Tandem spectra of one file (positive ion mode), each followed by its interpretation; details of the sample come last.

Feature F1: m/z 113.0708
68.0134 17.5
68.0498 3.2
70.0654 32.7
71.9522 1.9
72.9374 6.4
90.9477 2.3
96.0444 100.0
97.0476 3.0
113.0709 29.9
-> The ion is C5H9N2O+. Estimated probability 1.00. Eluted at 236 s.
Assigned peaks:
  68.0134: C3H2NO+ (loss of C2H7N)
  70.0654: C4H8N+ (loss of HNCO)
  96.0444: C5H6NO+ (loss of NH3)
  113.0709: C5H9N2O+ precursor

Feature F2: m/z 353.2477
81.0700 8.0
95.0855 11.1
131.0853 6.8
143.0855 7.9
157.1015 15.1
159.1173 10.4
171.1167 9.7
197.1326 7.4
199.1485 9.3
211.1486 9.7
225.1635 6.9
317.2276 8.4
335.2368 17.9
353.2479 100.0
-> The ion is C24H33O2+. Estimated probability 0.99. Eluted at 236 s.
Assigned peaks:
  81.0700: C6H9+
  95.0855: C7H11+
  131.0853: C10H11+
  143.0855: C11H11+
  157.1015: C12H13+
  159.1173: C12H15+
  171.1167: C13H15+
  197.1326: C15H17+
  199.1485: C15H19+
  211.1486: C16H19+
  225.1635: C17H21+
  335.2368: C24H31O+ (loss of H2O)
  353.2479: C24H33O2+ precursor

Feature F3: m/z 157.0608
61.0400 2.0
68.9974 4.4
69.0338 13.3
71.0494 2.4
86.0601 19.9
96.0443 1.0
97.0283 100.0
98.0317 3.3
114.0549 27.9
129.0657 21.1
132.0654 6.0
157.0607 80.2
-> The ion is C6H9N2O3+. Class: Diazines. Possibly formed in the source. Estimated probability 1.00. Eluted at 237 s.
Assigned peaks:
  68.9974: C3HO2+ (loss of C3H8N2O)
  69.0338: C4H5O+ (loss of C2H4N2O2)
  86.0601: C4H8NO+ (loss of C2HNO2)
  97.0283: C5H5O2+ (loss of CH4N2O)
  114.0549: C5H8NO2+ (loss of HNCO)
  129.0657: C5H9N2O2+ (loss of CO)
  157.0607: C6H9N2O3+ precursor

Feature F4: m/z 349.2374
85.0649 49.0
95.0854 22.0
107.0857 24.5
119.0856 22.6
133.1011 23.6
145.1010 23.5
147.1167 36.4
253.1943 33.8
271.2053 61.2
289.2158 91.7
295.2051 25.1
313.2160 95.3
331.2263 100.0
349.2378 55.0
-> C21H33O4+; most likely C21H32O4 as [M+H]+. No structure assigned. Class: Steroids and steroid derivatives. Estimated probability 0.94. Eluted at 244 s.
Candidates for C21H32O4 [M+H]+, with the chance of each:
  0.35 CC(=O)C1(O)CCC2C3CCC4CC(O)CCC4(C)C3C(=O)CC21C
  0.09 CC(=O)C1CCC2C3CCC4CC(O)C(O)CC4(C)C3C(=O)CC12C
  0.08 Alfadolone, CC12CC(=O)C3C(CCC4CC(O)CCC43C)C1CCC2C(=O)CO
  0.04 CC(=O)C1CCC2C3CCC4CC(=O)C(O)(O)CC4(C)C3CCC12C
  0.03 CC(=O)C1CCC2C3CCC4CC5(O)CCC4(C)C3(O5)C(O)CC12C
  0.41 not listed
Assigned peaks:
  85.0649: C5H9O+
  95.0854: C7H11+
  107.0857: C8H11+
  119.0856: C9H11+
  133.1011: C10H13+
  145.1010: C11H13+
  147.1167: C11H15+
  253.1943: C19H25+ (loss of C2H8O4)
  271.2053: C19H27O+ (loss of C2H6O3)
  289.2158: C19H29O2+ (loss of C2H4O2)
  295.2051: C21H27O+ (loss of 3 H2O)
  313.2160: C21H29O2+ (loss of 2 H2O)
  331.2263: C21H31O3+ (loss of H2O)
  349.2378: C21H33O4+ precursor

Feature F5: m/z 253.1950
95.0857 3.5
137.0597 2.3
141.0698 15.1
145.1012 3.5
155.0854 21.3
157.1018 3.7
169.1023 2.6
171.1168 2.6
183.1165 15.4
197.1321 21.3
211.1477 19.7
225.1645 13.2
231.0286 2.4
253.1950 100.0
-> The ion is C19H25+. Estimated probability 1.00. Eluted at 245 s.
Assigned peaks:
  95.0857: C7H11+
  141.0698: C11H9+
  145.1012: C11H13+
  155.0854: C12H11+ (loss of C7H14)
  157.1018: C12H13+ (loss of C7H12)
  171.1168: C13H15+ (loss of C6H10)
  183.1165: C14H15+ (loss of C5H10)
  197.1321: C15H17+ (loss of C4H8)
  211.1477: C16H19+ (loss of C3H6)
  225.1645: C17H21+ (loss of C2H4)
  253.1950: C19H25+ precursor

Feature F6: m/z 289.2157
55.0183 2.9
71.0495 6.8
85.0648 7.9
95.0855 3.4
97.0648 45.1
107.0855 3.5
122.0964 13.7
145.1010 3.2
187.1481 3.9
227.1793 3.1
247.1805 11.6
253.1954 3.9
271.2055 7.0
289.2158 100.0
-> C19H29O2+; most likely C19H28O2 as [M+H]+. No structure assigned. Estimated probability 0.92. Eluted at 245 s.
Candidates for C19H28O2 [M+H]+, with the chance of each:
  0.09 CC(=O)C1(C)CCC2C(CCC3=CC(=O)CCC32C)C1C
  0.05 CC12CCC3C(CCC4CCC(=O)CC43C)C1CCC2=O
  0.04 17beta-hydroxy-5-androsten-3-one, CC12CCC(=O)CC1=CCC1C2CCC2(C)C(O)CCC12
  0.82 not listed
Assigned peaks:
  55.0183: C3H3O+
  71.0495: C4H7O+
  85.0648: C5H9O+
  95.0855: C7H11+
  97.0648: C6H9O+
  107.0855: C8H11+
  145.1010: C11H13+
  187.1481: C14H19+
  227.1793: C17H23+ (loss of C2H6O2)
  253.1954: C19H25+ (loss of 2 H2O)
  271.2055: C19H27O+ (loss of H2O)
  289.2158: C19H29O2+ precursor

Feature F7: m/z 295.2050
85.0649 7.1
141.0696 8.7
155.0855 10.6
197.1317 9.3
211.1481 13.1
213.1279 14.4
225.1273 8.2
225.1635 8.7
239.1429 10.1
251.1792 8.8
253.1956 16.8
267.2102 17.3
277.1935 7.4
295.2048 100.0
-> The ion is C21H27O+. Estimated probability 0.92. Eluted at 246 s.
Assigned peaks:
  85.0649: C5H9O+
  141.0696: C11H9+
  155.0855: C12H11+
  197.1317: C15H17+ (loss of C6H10O)
  211.1481: C16H19+ (loss of C5H8O)
  213.1279: C15H17O+ (loss of C6H10)
  225.1273: C16H17O+ (loss of C5H10)
  225.1635: C17H21+ (loss of C4H6O)
  239.1429: C17H19O+ (loss of C4H8)
  251.1792: C19H23+ (loss of C2H4O)
  253.1956: C19H25+ (loss of C2H2O)
  267.2102: C20H27+ (loss of CO)
  295.2048: C21H27O+ precursor

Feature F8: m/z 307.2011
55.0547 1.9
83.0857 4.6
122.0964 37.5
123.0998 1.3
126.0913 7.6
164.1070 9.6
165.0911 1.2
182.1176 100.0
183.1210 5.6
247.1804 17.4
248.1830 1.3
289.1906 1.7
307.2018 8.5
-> Ion formula probably C17H27N2O3+. Estimated probability 0.51. Eluted at 247 s.
Assigned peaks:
  83.0857: C6H11+
  122.0964: C8H12N+
  126.0913: C7H12NO+
  164.1070: C10H14NO+
  182.1176: C10H16NO2+
  247.1804: C15H23N2O+ (loss of C2H4O2)
  307.2018: C17H27N2O3+ precursor

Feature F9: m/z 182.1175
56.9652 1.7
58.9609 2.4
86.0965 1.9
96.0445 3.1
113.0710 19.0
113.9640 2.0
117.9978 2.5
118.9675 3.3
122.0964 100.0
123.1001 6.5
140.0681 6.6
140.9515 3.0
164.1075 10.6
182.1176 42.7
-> C10H16NO2+; most likely C10H15NO2 as [M+H]+. No structure assigned. Estimated probability 0.97. Eluted at 247 s.
Assigned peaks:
  122.0964: C8H12N+ (loss of C2H4O2)
  164.1075: C10H14NO+ (loss of H2O)
  182.1176: C10H16NO2+ precursor

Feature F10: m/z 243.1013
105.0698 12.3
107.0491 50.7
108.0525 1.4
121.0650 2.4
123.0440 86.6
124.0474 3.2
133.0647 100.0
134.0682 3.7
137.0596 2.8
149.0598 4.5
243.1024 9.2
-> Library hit: Equol; C15H14O3; [M+H]+; Oc1ccc(C2COc3cc(O)ccc3C2)cc1. Eluted at 250 s.
Assigned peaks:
  105.0698: C8H9+
  107.0491: C7H7O+ hydroxybenzyl
  121.0650: C8H9O+
  123.0440: C7H7O2+
  133.0647: C9H9O+
  137.0596: C8H9O2+
  149.0598: C9H9O2+ (loss of C6H6O)
  243.1024: C15H15O3+ precursor

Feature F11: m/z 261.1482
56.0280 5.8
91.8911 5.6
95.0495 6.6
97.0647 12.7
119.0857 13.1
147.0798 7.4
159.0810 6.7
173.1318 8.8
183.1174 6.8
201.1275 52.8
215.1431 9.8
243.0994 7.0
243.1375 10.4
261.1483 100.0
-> The ion is C16H21O3+. Estimated probability 1.00. Eluted at 250 s.
Assigned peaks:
  95.0495: C6H7O+
  97.0647: C6H9O+
  119.0857: C9H11+
  147.0798: C10H11O+
  159.0810: C11H11O+
  173.1318: C13H17+ (loss of C3H4O3)
  183.1174: C14H15+ (loss of C2H6O3)
  201.1275: C14H17O+ (loss of C2H4O2)
  215.1431: C15H19O+ (loss of CH2O2)
  243.1375: C16H19O2+ (loss of H2O)
  261.1483: C16H21O3+ precursor

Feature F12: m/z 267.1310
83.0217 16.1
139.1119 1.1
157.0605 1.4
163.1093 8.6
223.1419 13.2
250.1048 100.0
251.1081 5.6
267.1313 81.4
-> C11H20N2NaO4+; most likely C11H20N2O4 as [M+Na]+. No structure assigned. Estimated probability 0.98. Eluted at 253 s.
Candidates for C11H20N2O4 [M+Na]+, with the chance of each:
  0.25 2-(carbamoylcarbamoyl)-2-ethyl-3-methylhexanoic acid, CCCC(C)C(CC)(C(=O)O)C(=O)NC(N)=O
  0.75 not listed
Assigned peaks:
  163.1093: C9H16NaO+
  223.1419: C10H20N2NaO2+ (loss of CO2)
  250.1048: C11H17NNaO4+ (loss of NH3)
  267.1313: C11H20N2NaO4+ precursor

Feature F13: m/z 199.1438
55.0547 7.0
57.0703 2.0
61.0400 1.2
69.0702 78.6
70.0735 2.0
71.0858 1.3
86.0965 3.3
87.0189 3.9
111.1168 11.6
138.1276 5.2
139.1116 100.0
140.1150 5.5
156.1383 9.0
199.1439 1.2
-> The ion is C10H19N2O2+. Estimated probability 1.00. Eluted at 253 s.
Assigned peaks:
  55.0547: C4H7+
  69.0702: C5H9+
  111.1168: C8H15+ (loss of C2H4N2O2)
  138.1276: C9H16N+ (loss of CH3NO2)
  139.1116: C9H15O+ (loss of CH4N2O)
  156.1383: C9H18NO+ (loss of HNCO)
  199.1439: C10H19N2O2+ precursor

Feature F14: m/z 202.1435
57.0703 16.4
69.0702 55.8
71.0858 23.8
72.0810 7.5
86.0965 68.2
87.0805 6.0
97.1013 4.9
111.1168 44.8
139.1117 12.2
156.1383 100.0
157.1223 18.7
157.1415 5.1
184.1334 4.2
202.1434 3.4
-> C10H20NO3+; most likely C10H19NO3 as [M+H]+. No structure assigned. Estimated probability 0.99. Eluted at 253 s.
Assigned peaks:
  57.0703: C4H9+
  69.0702: C5H9+
  71.0858: C5H11+
  72.0810: C4H10N+
  86.0965: C5H12N+
  87.0805: C5H11O+
  97.1013: C7H13+
  111.1168: C8H15+ (loss of C2H5NO3)
  139.1117: C9H15O+ (loss of CH5NO2)
  156.1383: C9H18NO+ (loss of CH2O2)
  157.1223: C9H17O2+ (loss of CH3NO)
  184.1334: C10H18NO2+ (loss of H2O)
  202.1434: C10H20NO3+ precursor

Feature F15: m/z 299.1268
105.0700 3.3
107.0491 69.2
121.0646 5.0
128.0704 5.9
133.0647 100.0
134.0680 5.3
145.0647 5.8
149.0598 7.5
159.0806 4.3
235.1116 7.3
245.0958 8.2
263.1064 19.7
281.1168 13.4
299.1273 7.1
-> [M+H]+, C18H18O4, O=C1OCC(Cc2cccc(O)c2)C1Cc1cccc(O)c1, Enterolactone [level 2] Isomers are not excluded. Class: Lignans, neolignans and related compounds / Furanoid lignans. Eluted at 254 s.
Assigned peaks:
  105.0700: C8H9+
  107.0491: C7H7O+
  121.0646: C8H9O+
  133.0647: C9H9O+
  145.0647: C10H9O+
  149.0598: C9H9O2+
  159.0806: C11H11O+
  235.1116: C17H15O+ (loss of CH2O2 + H2O)
  245.0958: C18H13O+ (loss of 3 H2O)
  263.1064: C18H15O2+ (loss of 2 H2O)
  281.1168: C18H17O3+ (loss of H2O)
  299.1273: C18H19O4+ precursor

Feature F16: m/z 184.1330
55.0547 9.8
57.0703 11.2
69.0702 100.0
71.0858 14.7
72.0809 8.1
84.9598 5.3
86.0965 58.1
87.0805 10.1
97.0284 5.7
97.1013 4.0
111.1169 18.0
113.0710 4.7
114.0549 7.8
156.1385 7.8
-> The ion is C10H18NO2+. Estimated probability 0.99. Eluted at 255 s.
Assigned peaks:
  55.0547: C4H7+
  57.0703: C4H9+
  69.0702: C5H9+
  71.0858: C5H11+
  72.0809: C4H10N+
  86.0965: C5H12N+ (loss of C5H6O2)
  87.0805: C5H11O+ (loss of C5H7NO)
  97.0284: C5H5O2+ (loss of C5H13N)
  97.1013: C7H13+ (loss of C3H5NO2)
  111.1169: C8H15+ (loss of C2H3NO2)
  114.0549: C5H8NO2+ (loss of C5H10)
  156.1385: C9H18NO+ (loss of CO)

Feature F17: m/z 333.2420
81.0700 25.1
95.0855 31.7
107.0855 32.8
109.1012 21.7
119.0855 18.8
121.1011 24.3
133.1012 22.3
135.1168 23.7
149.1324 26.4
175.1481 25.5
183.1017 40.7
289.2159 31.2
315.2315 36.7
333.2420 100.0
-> The ion is C21H33O3+. Estimated probability 1.00. Eluted at 255 s.
Assigned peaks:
  81.0700: C6H9+
  95.0855: C7H11+
  107.0855: C8H11+
  109.1012: C8H13+
  119.0855: C9H11+
  121.1011: C9H13+
  133.1012: C10H13+
  135.1168: C10H15+
  149.1324: C11H17+
  175.1481: C13H19+
  183.1017: C10H15O3+
  289.2159: C19H29O2+ (loss of C2H4O)
  315.2315: C21H31O2+ (loss of H2O)
  333.2420: C21H33O3+ precursor

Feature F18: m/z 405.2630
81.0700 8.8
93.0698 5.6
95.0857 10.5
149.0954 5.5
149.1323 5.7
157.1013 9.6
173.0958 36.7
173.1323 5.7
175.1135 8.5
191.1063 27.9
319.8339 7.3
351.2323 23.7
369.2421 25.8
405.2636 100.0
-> The ion is C24H37O5+. Class: Steroids and steroid derivatives. Estimated probability 0.99. Eluted at 256 s.
Candidates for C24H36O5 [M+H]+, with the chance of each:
  0.11 2beta,3beta-Dihydroxy-6-oxo-5alpha-chol-7-en-24-oic acid, CC(CCC(=O)O)C1CCC2C3=CC(=O)C4CC(O)C(O)CC4(C)C3CCC21C
  0.05 3alpha,12alpha-Dihydroxy-6-oxo-5beta-chol-7-en-24-oic Acid, CC(CCC(=O)O)C1CCC2C3=CC(=O)C4CC(O)CCC4(C)C3CC(O)C21C
  0.84 not listed
Assigned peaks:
  81.0700: C6H9+
  93.0698: C7H9+
  95.0857: C7H11+
  149.0954: C10H13O+
  149.1323: C11H17+
  157.1013: C12H13+
  173.0958: C12H13O+
  173.1323: C13H17+
  191.1063: C12H15O2+
  351.2323: C24H31O2+ (loss of 3 H2O)
  369.2421: C24H33O3+ (loss of 2 H2O)
  405.2636: C24H37O5+ precursor

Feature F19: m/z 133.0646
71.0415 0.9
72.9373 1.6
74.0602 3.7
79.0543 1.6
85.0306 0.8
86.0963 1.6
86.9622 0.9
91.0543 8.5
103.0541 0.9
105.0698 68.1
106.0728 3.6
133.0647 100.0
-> The ion is C9H9O+. Estimated probability 1.00. Eluted at 256 s.
Assigned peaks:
  91.0543: C7H7+ (loss of C2H2O)
  105.0698: C8H9+ (loss of CO)
  133.0647: C9H9O+ precursor

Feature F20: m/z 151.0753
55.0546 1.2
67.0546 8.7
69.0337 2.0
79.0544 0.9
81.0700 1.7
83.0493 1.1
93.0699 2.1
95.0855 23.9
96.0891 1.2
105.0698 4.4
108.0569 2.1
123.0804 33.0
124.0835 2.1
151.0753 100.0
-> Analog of 4-Methylcatechol (Cc1ccc(O)c(O)c1); mass difference +26.0157, +C2H2. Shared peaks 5, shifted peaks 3. So [M+H]+ of C9H10O2. Likely change: C2H2 more (two carbons and a double bond). Treat the relationship as a lead only. Eluted at 256 s.
Assigned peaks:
  55.0546: C4H7+ (loss of C5H4O2)
  67.0546: C5H7+ (loss of C4H4O2)
  69.0337: C4H5O+ (loss of C5H6O)
  79.0544: C6H7+ (loss of C3H4O2)
  81.0700: C6H9+ (loss of C3H2O2)
  83.0493: C5H7O+ (loss of C4H4O)
  93.0699: C7H9+ (loss of C2H2O2)
  95.0855: C7H11+ (loss of C2O2)
  105.0698: C8H9+ (loss of CH2O2)
  123.0804: C8H11O+ (loss of CO)
  151.0753: C9H11O2+ precursor

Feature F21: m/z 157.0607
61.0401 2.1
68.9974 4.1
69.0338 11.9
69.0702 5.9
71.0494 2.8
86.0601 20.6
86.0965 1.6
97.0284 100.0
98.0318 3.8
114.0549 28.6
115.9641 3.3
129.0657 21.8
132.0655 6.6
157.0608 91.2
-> The ion is C6H9N2O3+. Class: Diazines. Possibly formed in the source. Estimated probability 1.00. Eluted at 258 s.
Assigned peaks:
  68.9974: C3HO2+ (loss of C3H8N2O)
  69.0338: C4H5O+ (loss of C2H4N2O2)
  69.0702: C5H9+ (loss of CN2O3)
  86.0601: C4H8NO+ (loss of C2HNO2)
  97.0284: C5H5O2+ (loss of CH4N2O)
  114.0549: C5H8NO2+ (loss of HNCO)
  129.0657: C5H9N2O2+ (loss of CO)
  157.0608: C6H9N2O3+ precursor

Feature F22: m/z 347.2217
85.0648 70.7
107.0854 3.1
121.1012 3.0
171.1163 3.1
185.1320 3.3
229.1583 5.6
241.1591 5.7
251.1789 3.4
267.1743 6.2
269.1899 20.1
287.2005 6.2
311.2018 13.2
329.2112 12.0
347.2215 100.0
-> The ion is C21H31O4+. Estimated probability 1.00. Eluted at 262 s.
Assigned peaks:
  85.0648: C5H9O+
  107.0854: C8H11+
  121.1012: C9H13+
  171.1163: C13H15+
  185.1320: C14H17+
  229.1583: C16H21O+
  241.1591: C17H21O+
  251.1789: C19H23+ (loss of C2H8O4)
  267.1743: C19H23O+ (loss of C2H8O3)
  269.1899: C19H25O+ (loss of C2H6O3)
  287.2005: C19H27O2+ (loss of C2H4O2)
  311.2018: C21H27O2+ (loss of 2 H2O)
  329.2112: C21H29O3+ (loss of H2O)
  347.2215: C21H31O4+ precursor

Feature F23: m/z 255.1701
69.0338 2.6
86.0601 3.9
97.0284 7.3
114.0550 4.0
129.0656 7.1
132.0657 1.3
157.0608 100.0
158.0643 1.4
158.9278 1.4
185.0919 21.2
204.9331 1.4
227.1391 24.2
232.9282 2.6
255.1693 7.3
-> C13H23N2O3+; most likely C13H22N2O3 as [M+H]+. No structure assigned. Class: Diazines. Estimated probability 0.97. Eluted at 264 s.
Candidates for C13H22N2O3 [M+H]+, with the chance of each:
  0.13 1,5-diethyl-5-pentan-2-yl-1,3-diazinane-2,4,6-trione, CCCC(C)C1(CC)C(=O)NC(=O)N(CC)C1=O
  0.04 5,5-diethyl-1-pentan-3-yl-1,3-diazinane-2,4,6-trione, CCC(CC)N1C(=O)NC(=O)C(CC)(CC)C1=O
  0.83 not listed
Assigned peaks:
  97.0284: C5H5O2+
  114.0550: C5H8NO2+
  129.0656: C5H9N2O2+
  157.0608: C6H9N2O3+ (loss of C7H14)
  185.0919: C8H13N2O3+ (loss of C5H10)
  227.1391: C11H19N2O3+ (loss of C2H4)
  255.1693: C13H23N2O3+ precursor

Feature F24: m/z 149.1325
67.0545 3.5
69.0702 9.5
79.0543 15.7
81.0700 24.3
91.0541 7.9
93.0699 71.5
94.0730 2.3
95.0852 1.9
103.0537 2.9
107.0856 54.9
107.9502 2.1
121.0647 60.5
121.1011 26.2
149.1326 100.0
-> The ion is C11H17+. Estimated probability 1.00. Eluted at 265 s.
Assigned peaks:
  67.0545: C5H7+ (loss of C6H10)
  69.0702: C5H9+ (loss of C6H8)
  79.0543: C6H7+ (loss of C5H10)
  81.0700: C6H9+ (loss of C5H8)
  91.0541: C7H7+ (loss of C4H10)
  93.0699: C7H9+ (loss of C4H8)
  107.0856: C8H11+ (loss of C3H6)
  121.1011: C9H13+ (loss of C2H4)
  149.1326: C11H17+ precursor

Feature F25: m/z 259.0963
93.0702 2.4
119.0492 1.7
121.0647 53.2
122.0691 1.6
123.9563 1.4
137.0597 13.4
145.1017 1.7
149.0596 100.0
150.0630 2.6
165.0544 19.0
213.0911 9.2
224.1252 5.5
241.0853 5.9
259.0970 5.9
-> C15H14O4, seen as [M+H]+; assigned to O-Desmethylangolensin, CC(C(=O)c1ccc(O)cc1O)c1ccc(O)cc1. Class: Stilbenes. Estimated probability 0.97. Eluted at 265 s.
Candidates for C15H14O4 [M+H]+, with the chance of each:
  0.97 O-Desmethylangolensin, CC(C(=O)c1ccc(O)cc1O)c1ccc(O)cc1
  0.03 not listed
Assigned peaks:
  121.0647: C8H9O+
  137.0597: C8H9O2+
  149.0596: C9H9O2+
  165.0544: C9H9O3+ (loss of C6H6O)
  213.0911: C14H13O2+ (loss of CH2O2)
  241.0853: C15H13O3+ (loss of H2O)
  259.0970: C15H15O4+ precursor

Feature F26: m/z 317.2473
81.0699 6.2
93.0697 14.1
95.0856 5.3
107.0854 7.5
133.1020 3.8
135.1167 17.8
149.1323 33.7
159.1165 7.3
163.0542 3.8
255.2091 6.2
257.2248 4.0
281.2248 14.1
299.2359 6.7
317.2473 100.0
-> The ion is C21H33O2+. Class: Steroids and steroid derivatives. Estimated probability 1.00. Eluted at 266 s.
Candidates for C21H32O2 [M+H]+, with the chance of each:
  0.23 CC(=O)C1=CCC2C3CCC4CC(O)CCC4(C)C3CCC12C
  0.03 CC(=O)C1CC(=O)C2C3CCC4CCCCC4(C)C3CCC12C
  0.74 not listed
Assigned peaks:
  81.0699: C6H9+
  93.0697: C7H9+
  95.0856: C7H11+
  107.0854: C8H11+
  133.1020: C10H13+
  135.1167: C10H15+
  149.1323: C11H17+
  159.1165: C12H15+
  299.2359: C21H31O+ (loss of H2O)
  317.2473: C21H33O2+ precursor

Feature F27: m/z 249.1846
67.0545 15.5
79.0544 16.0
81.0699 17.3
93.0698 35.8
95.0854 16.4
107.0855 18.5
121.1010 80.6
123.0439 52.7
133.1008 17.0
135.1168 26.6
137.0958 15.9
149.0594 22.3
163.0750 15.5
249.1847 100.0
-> The ion is C16H25O2+. Estimated probability 1.00. Eluted at 267 s.
Assigned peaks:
  67.0545: C5H7+
  79.0544: C6H7+
  81.0699: C6H9+
  93.0698: C7H9+
  95.0854: C7H11+
  107.0855: C8H11+
  121.1010: C9H13+
  123.0439: C7H7O2+
  133.1008: C10H13+
  135.1168: C10H15+
  137.0958: C9H13O+
  149.0594: C9H9O2+
  163.0750: C10H11O2+ (loss of C6H14)
  249.1847: C16H25O2+ precursor

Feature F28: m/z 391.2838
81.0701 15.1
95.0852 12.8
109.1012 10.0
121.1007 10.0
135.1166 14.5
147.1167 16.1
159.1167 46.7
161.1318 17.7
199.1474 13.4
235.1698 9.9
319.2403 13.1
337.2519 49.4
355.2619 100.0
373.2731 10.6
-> The ion is C24H39O4+. Estimated probability 1.00. Eluted at 267 s.
Assigned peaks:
  81.0701: C6H9+
  95.0852: C7H11+
  109.1012: C8H13+
  121.1007: C9H13+
  135.1166: C10H15+
  147.1167: C11H15+
  159.1167: C12H15+
  161.1318: C12H17+
  199.1474: C15H19+
  235.1698: C15H23O2+
  337.2519: C24H33O+ (loss of 3 H2O)
  355.2619: C24H35O2+ (loss of 2 H2O)
  373.2731: C24H37O3+ (loss of H2O)

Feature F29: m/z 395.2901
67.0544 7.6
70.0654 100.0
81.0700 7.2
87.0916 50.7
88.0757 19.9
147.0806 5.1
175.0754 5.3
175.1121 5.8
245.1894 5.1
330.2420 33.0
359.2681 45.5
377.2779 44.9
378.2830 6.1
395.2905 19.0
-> C22H39N2O4+; most likely C22H38N2O4 as [M+H]+. No structure assigned. Estimated probability 0.83. Eluted at 270 s.
Assigned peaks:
  67.0544: C5H7+
  70.0654: C4H8N+
  81.0700: C6H9+
  87.0916: C4H11N2+
  88.0757: C4H10NO+
  147.0806: C10H11O+
  175.0754: C11H11O2+
  175.1121: C12H15O+
  245.1894: C17H25O+
  330.2420: C21H32NO2+ (loss of CH7NO2)
  359.2681: C22H35N2O2+ (loss of 2 H2O)
  395.2905: C22H39N2O4+ precursor

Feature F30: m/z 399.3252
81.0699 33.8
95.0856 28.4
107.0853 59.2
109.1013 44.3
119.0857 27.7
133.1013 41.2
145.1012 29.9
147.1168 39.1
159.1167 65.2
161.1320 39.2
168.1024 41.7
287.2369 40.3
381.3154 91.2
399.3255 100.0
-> The ion is C27H43O2+. Class: Steroids and steroid derivatives. Estimated probability 1.00. Eluted at 272 s.
Assigned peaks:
  81.0699: C6H9+
  95.0856: C7H11+
  107.0853: C8H11+
  109.1013: C8H13+
  119.0857: C9H11+
  133.1013: C10H13+
  145.1012: C11H13+
  147.1168: C11H15+
  159.1167: C12H15+
  161.1320: C12H17+
  287.2369: C20H31O+
  381.3154: C27H41O+ (loss of H2O)
  399.3255: C27H43O2+ precursor

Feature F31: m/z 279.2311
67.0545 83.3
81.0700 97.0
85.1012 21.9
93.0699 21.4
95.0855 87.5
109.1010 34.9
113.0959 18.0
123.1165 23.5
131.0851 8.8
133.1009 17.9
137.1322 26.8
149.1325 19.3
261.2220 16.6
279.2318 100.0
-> The ion is C18H31O2+. Class: Fatty Acyls. Estimated probability 1.00. Eluted at 274 s.
Assigned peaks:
  67.0545: C5H7+
  81.0700: C6H9+
  85.1012: C6H13+
  93.0699: C7H9+
  95.0855: C7H11+
  109.1010: C8H13+
  113.0959: C7H13O+
  123.1165: C9H15+
  131.0851: C10H11+
  133.1009: C10H13+
  137.1322: C10H17+
  149.1325: C11H17+
  261.2220: C18H29O+ (loss of H2O)
  279.2318: C18H31O2+ precursor

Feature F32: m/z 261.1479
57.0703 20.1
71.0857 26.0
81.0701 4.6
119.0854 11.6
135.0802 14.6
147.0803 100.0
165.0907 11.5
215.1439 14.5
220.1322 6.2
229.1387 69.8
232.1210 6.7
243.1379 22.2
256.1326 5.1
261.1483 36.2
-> The ion is C16H21O3+. Estimated probability 0.99. Eluted at 274 s.
Assigned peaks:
  57.0703: C4H9+
  71.0857: C5H11+
  81.0701: C6H9+
  119.0854: C9H11+
  135.0802: C9H11O+
  147.0803: C10H11O+
  165.0907: C10H13O2+ (loss of C6H8O)
  215.1439: C15H19O+ (loss of CH2O2)
  243.1379: C16H19O2+ (loss of H2O)
  261.1483: C16H21O3+ precursor

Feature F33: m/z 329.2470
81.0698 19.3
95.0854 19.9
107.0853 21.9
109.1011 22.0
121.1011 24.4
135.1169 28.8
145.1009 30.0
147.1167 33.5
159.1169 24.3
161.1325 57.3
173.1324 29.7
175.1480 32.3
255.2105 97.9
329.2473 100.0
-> The ion is C22H33O2+. Estimated probability 1.00. Eluted at 275 s.
Assigned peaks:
  81.0698: C6H9+
  95.0854: C7H11+
  107.0853: C8H11+
  109.1011: C8H13+
  121.1011: C9H13+
  135.1169: C10H15+
  145.1009: C11H13+
  147.1167: C11H15+
  159.1169: C12H15+
  161.1325: C12H17+
  173.1324: C13H17+
  175.1480: C13H19+
  255.2105: C19H27+ (loss of C3H6O2)
  329.2473: C22H33O2+ precursor

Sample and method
Sample origin: Rattus
Acquired on: Q Exactive
Preparation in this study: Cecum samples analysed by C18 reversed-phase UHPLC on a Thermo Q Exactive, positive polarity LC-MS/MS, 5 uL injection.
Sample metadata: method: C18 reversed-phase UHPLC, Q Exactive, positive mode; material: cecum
Project: SEED - Rat Cecum
